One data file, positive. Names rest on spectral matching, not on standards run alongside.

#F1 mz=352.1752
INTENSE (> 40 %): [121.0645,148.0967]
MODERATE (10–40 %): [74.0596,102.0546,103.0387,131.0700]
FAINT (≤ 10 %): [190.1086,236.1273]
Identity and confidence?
Precursor ion composition C18H26NO6+; no structure assigned. It comes off at 7.8 min.
Assigned peaks: m/z 103.0387 C4H7O3+; m/z 121.0645 C8H9O+; m/z 131.0700 C6H11O3+; m/z 236.1273 C13H18NO3+

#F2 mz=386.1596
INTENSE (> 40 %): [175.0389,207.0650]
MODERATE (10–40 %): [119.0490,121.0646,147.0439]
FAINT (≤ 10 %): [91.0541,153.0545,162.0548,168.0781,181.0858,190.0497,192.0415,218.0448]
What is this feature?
Ion formula C21H24NO6+; adduct and structure open. Confidence 1.00. It comes off at 7.4 min.
Assigned peaks: m/z 91.0541 C7H7+; m/z 119.0490 C8H7O+; m/z 121.0646 C8H9O+; m/z 147.0439 C9H7O2+; m/z 162.0548 C9H8NO2+; m/z 175.0389 C10H7O3+; m/z 190.0497 C10H8NO3+; m/z 207.0650 C11H11O4+; m/z 218.0448 C11H8NO4+

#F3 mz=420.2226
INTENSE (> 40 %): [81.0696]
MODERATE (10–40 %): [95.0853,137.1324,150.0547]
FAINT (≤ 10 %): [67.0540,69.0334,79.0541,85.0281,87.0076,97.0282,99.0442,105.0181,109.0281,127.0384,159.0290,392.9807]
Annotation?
C19H34NO9+; most likely C19H30O9 as [M+NH4]+. No structure assigned. Confidence 0.96. It comes off at 7.4 min.
Ranked candidates for C19H30O9 [M+NH4]+: C=CC(C)(CCC=C(C)C)OC1OC(COC(=O)CC(=O)O)C(O)C(O)C1O: 0.44; CC(C)=CCCC(C)=CCOC1OC(COC(=O)CC(=O)O)C(O)C(O)C1O: 0.33; something else: 0.23
Assigned peaks: m/z 81.0696 C6H9+; m/z 85.0281 C4H5O2+; m/z 95.0853 C7H11+; m/z 97.0282 C5H5O2+; m/z 127.0384 C6H7O3+; m/z 137.1324 C10H17+; m/z 150.0547 C8H8NO2+

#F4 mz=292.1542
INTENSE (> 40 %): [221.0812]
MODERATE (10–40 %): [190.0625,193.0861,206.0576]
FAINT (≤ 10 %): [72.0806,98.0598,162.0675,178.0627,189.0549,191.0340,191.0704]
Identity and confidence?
Ion formula C16H22NO4+; adduct and structure open. Class: Cinnamic acids and derivatives. Confidence 1.00. It comes off at 7.3 min.
Assigned peaks: m/z 72.0806 C4H10N+; m/z 98.0598 C5H8NO+; m/z 190.0625 C11H10O3+•; m/z 191.0340 C10H7O4+; m/z 193.0861 C11H13O3+ loss of C5H9NO; m/z 206.0576 C11H10O4+•; m/z 221.0812 C12H13O4+ loss of C4H9N

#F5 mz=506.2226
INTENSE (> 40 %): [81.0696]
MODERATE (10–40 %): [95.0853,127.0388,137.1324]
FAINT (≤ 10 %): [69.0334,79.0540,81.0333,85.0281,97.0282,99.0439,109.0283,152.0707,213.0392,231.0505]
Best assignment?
C22H36NO12+; most likely C22H32O12 as [M+NH4]+. No structure assigned. Confidence 0.99. It comes off at 7.8 min.
Assigned peaks: m/z 69.0334 C4H5O+; m/z 81.0333 C5H5O+; m/z 81.0696 C6H9+; m/z 95.0853 C7H11+; m/z 97.0282 C5H5O2+; m/z 109.0283 C6H5O2+; m/z 127.0388 C6H7O3+; m/z 137.1324 C10H17+

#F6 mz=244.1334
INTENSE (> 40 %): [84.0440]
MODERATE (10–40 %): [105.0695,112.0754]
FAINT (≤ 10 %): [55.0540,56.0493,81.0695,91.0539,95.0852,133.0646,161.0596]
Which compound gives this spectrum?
Ion formula C15H18NO2+; adduct and structure open. Confidence 0.99. It comes off at 7.5 min.
Assigned peaks: m/z 84.0440 C4H6NO+; m/z 105.0695 C8H9+; m/z 112.0754 C6H10NO+; m/z 161.0596 C10H9O2+ loss of C5H9N

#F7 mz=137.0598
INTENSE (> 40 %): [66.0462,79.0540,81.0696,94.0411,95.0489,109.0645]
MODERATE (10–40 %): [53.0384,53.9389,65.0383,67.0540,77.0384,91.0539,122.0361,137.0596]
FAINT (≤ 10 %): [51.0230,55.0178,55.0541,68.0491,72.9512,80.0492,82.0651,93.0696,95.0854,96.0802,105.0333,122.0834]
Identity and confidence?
Ion formula C8H9O2+; adduct and structure open. Confidence 1.00. It comes off at 7.9 min.
Assigned peaks: m/z 51.0230 C4H3+ loss of C4H6O2; m/z 53.0384 C4H5+ loss of C4H4O2; m/z 55.0541 C4H7+ loss of C4H2O2; m/z 65.0383 C5H5+ loss of C3H4O2; m/z 67.0540 C5H7+ loss of C3H2O2; m/z 77.0384 C6H5+ loss of C2H4O2; m/z 79.0540 C6H7+ loss of C2H2O2; m/z 81.0696 C6H9+ loss of C2O2; m/z 91.0539 C7H7+ loss of CH2O2; m/z 93.0696 C7H9+ loss of CO2; m/z 94.0411 C6H6O+•; m/z 95.0489 C6H7O+ loss of C2H2O; m/z 105.0333 C7H5O+ loss of CH4O; m/z 109.0645 C7H9O+ loss of CO; m/z 122.0361 C7H6O2+•; m/z 137.0596 C8H9O2+ (precursor)

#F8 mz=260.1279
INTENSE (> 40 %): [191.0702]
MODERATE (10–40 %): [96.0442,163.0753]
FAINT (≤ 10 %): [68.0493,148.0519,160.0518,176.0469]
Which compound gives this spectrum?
C15H18NO3+; most likely C15H17NO3 as [M+H]+. No structure assigned. Confidence 0.97. It comes off at 7.3 min.
Ranked candidates for C15H17NO3 [M+H]+: COc1ccc(C=CC(=O)N2CC=CC2)cc1OC (in silico): 0.12; something else: 0.88
Assigned peaks: m/z 68.0493 C4H6N+; m/z 96.0442 C5H6NO+; m/z 163.0753 C10H11O2+ loss of C5H7NO; m/z 191.0702 C11H11O3+ loss of C4H7N

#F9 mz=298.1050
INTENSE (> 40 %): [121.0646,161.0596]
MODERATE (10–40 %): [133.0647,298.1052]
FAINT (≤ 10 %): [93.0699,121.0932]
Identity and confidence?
Ion formula C15H17NNaO4+; adduct and structure open. Another ion of the same compound would help confirm this. Confidence 0.97. It comes off at 7.5 min.
Assigned peaks: m/z 93.0699 C7H9+; m/z 121.0646 C8H9O+; m/z 133.0647 C9H9O+; m/z 161.0596 C10H9O2+; m/z 298.1052 C15H17NNaO4+ (precursor)

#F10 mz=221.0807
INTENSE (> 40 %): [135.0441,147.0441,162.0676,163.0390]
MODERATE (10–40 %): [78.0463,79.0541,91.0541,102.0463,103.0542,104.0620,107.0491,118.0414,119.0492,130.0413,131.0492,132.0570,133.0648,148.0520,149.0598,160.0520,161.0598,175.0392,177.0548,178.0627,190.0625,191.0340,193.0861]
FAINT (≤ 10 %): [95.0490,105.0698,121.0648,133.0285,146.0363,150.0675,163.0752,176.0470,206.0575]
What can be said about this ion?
Ion formula C12H13O4+; adduct and structure open. Confidence 1.00. It comes off at 7.3 min.
Assigned peaks: m/z 78.0463 C6H6+•; m/z 79.0541 C6H7+; m/z 91.0541 C7H7+; m/z 95.0490 C6H7O+; m/z 102.0463 C8H6+•; m/z 103.0542 C8H7+; m/z 104.0620 C8H8+•; m/z 105.0698 C8H9+; m/z 107.0491 C7H7O+; m/z 118.0414 C8H6O+•; m/z 119.0492 C8H7O+; m/z 121.0648 C8H9O+; m/z 130.0413 C9H6O+•; m/z 131.0492 C9H7O+ loss of C3H6O3; m/z 132.0570 C9H8O+•; m/z 133.0285 C8H5O2+ loss of C4H8O2; m/z 133.0648 C9H9O+ loss of C3H4O3; m/z 135.0441 C8H7O2+ loss of C4H6O2; m/z 147.0441 C9H7O2+ loss of C3H6O2; m/z 148.0520 C9H8O2+•; m/z 149.0598 C9H9O2+ loss of C3H4O2; m/z 160.0520 C10H8O2+•; m/z 161.0598 C10H9O2+ loss of C2H4O2; m/z 162.0676 C10H10O2+•; m/z 163.0390 C9H7O3+ loss of C3H6O; m/z 163.0752 C10H11O2+ loss of C2H2O2; m/z 175.0392 C10H7O3+ loss of C2H6O; m/z 177.0548 C10H9O3+ loss of C2H4O; m/z 178.0627 C10H10O3+•; m/z 190.0625 C11H10O3+•; m/z 191.0340 C10H7O4+ loss of C2H6; m/z 193.0861 C11H13O3+ loss of CO

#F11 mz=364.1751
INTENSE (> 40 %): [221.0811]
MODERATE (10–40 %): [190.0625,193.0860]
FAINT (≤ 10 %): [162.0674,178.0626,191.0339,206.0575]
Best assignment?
Ion formula C19H26NO6+; adduct and structure open. Confidence 0.99. It comes off at 7.8 min.
Assigned peaks: m/z 190.0625 C11H10O3+•; m/z 193.0860 C11H13O3+; m/z 221.0811 C12H13O4+

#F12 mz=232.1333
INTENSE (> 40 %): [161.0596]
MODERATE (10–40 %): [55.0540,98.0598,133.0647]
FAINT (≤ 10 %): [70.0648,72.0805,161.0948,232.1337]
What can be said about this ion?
C14H18NO2+; most likely C14H17NO2 as [M+H]+. No structure assigned. Confidence 1.00. It comes off at 7.4 min.
Ranked candidates for C14H17NO2 [M+H]+: Piperlotine A, COc1ccc(C=CC(=O)N2CCCC2)cc1: 0.30; Pyrrolidine, 1-(m-methoxycinnamoyl)-, COc1cccc(C=CC(=O)N2CCCC2)c1: 0.29; something else: 0.41
Assigned peaks: m/z 55.0540 C4H7+; m/z 70.0648 C4H8N+; m/z 98.0598 C5H8NO+; m/z 133.0647 C9H9O+ loss of C5H9NO; m/z 161.0596 C10H9O2+ loss of C4H9N; m/z 232.1337 C14H18NO2+ (precursor)

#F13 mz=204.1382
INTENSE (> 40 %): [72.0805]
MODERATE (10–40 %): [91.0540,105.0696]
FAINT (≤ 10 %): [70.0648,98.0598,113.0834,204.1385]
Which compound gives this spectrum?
Ion formula C13H18NO+; adduct and structure open. Confidence 1.00. It comes off at 7.7 min.
Ranked candidates for C13H17NO [M+H]+: 3-phenyl-1-(pyrrolidin-1-yl)propan-1-one, O=C(CCc1ccccc1)N1CCCC1: 0.46; something else: 0.54
Assigned peaks: m/z 72.0805 C4H10N+; m/z 91.0540 C7H7+; m/z 105.0696 C8H9+ loss of C5H9NO; m/z 204.1385 C13H18NO+ (precursor)

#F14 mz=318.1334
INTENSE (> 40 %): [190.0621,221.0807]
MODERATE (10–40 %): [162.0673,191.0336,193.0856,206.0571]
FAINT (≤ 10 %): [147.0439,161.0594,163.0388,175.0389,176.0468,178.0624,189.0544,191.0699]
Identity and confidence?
Neutral formula C17H19NO5 ([M+H]+); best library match Piperlongumine, SMILES O(C)c1cc(C=CC(=O)N2CCC=CC2=O)cc(OC)c1OC. It comes off at 7.4 min.
Assigned peaks: m/z 147.0439 C9H7O2+ coumaroyl acylium; m/z 161.0594 C10H9O2+; m/z 162.0673 C10H10O2+•; m/z 163.0388 C9H7O3+ caffeoyl acylium; m/z 175.0389 C10H7O3+; m/z 189.0544 C11H9O3+; m/z 190.0621 C11H10O3+•; m/z 191.0336 C10H7O4+; m/z 191.0699 C11H11O3+; m/z 193.0856 C11H13O3+ from *C=Cc1cc(OC)c(OC)c(OC)c1; m/z 206.0571 C11H10O4+•; m/z 221.0807 C12H13O4+ from *C(=O)C=Cc1cc(OC)c(OC)c(OC)c1

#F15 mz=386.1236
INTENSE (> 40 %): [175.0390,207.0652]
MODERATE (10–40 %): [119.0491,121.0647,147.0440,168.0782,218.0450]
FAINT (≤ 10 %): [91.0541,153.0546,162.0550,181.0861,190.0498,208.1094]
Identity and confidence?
C20H20NO7+; most likely C20H19NO7 as [M+H]+. No structure assigned. Confidence 0.82. It comes off at 7.5 min.
Assigned peaks: m/z 119.0491 C8H7O+; m/z 121.0647 C8H9O+; m/z 147.0440 C9H7O2+; m/z 162.0550 C9H8NO2+; m/z 168.0782 C9H12O3+•; m/z 175.0390 C10H7O3+; m/z 190.0498 C10H8NO3+; m/z 207.0652 C11H11O4+; m/z 218.0450 C11H8NO4+

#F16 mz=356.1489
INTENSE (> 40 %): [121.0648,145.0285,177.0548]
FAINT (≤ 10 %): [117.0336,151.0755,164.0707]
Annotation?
Ion formula C20H22NO5+; adduct and structure open. Confidence 1.00. It comes off at 7.5 min.
Assigned peaks: m/z 117.0336 C8H5O+; m/z 121.0648 C8H9O+; m/z 145.0285 C9H5O2+; m/z 177.0548 C10H9O3+

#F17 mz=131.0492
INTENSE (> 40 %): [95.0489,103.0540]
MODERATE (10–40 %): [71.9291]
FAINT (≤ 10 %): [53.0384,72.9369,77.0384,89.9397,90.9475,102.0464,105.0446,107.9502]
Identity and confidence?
Ion formula C9H7O+; adduct and structure open. Confidence 1.00. It comes off at 7.5 min.
Assigned peaks: m/z 77.0384 C6H5+ loss of C3H2O; m/z 103.0540 C8H7+ loss of CO

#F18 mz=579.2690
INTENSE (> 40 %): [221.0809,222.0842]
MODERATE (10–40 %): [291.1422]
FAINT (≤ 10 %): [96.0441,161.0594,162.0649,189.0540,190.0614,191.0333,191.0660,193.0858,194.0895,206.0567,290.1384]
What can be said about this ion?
No confident match or formula. It comes off at 7.7 min.

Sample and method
Organism or sample type: Piper
MS platform: Orbitrap ID-X
Study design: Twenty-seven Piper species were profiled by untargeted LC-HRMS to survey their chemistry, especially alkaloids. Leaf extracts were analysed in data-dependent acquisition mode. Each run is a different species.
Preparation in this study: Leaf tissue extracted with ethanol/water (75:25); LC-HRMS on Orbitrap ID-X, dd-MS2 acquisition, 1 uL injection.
Material: leaf
Extract: ethanol/water 75:25
Method: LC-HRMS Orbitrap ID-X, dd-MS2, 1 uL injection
Title: Piper Plants LC-HRMS Screening
